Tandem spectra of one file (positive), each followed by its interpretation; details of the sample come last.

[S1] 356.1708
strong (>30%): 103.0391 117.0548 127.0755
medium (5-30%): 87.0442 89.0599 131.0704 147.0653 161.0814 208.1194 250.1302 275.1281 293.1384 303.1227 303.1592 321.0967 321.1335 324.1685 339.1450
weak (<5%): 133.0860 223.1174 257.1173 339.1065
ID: C17H26NO7+; most likely C17H22O7 as [M+NH4]+. No structure assigned. Confidence 0.96. RT 262 s.

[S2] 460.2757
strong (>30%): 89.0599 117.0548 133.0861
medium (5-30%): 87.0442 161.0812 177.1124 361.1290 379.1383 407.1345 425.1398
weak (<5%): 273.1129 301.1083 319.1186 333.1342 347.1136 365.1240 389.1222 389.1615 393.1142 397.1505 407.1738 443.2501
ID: C19H42NO11+; most likely C19H38O11 as [M+NH4]+. No structure assigned. Class: Carboxylic acids and derivatives. Confidence 0.99. RT 263 s.
Structure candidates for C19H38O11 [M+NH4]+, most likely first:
COC(=O)COCCOCCOCCOCCOCCOCCOCCOCCO (23%)
O=C(O)CCOCCOCCOCCOCCOCCOCCOCCOCCO (7%)
other (70%)

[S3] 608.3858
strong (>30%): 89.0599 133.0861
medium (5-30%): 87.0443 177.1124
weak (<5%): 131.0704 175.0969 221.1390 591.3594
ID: C26H54O14, [M+NH4]+: HO-PEG13-OH or an isomer (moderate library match). OCCOCCOCCOCCOCCOCCOCCOCCOCCOCCOCCOCCOCCO. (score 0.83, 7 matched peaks). RT 263 s.

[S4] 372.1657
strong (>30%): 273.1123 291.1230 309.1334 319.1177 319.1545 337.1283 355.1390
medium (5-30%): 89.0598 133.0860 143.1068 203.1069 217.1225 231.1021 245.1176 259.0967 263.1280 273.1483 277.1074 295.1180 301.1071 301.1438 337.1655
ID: C17H26NO8+; most likely C17H22O8 as [M+NH4]+. No structure assigned. Confidence 0.99. RT 263 s.

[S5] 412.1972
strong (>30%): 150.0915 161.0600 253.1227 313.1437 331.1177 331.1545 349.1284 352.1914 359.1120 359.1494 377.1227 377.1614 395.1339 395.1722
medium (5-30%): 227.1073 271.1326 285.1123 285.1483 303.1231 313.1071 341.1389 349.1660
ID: Ion formula C20H30NO8+; adduct and structure open. Confidence 0.97. RT 262 s.

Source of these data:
Source given for the study: Ocean Environmental Samples
Acquired on: Q Exactive
Sample: method: Q Exactive
Study: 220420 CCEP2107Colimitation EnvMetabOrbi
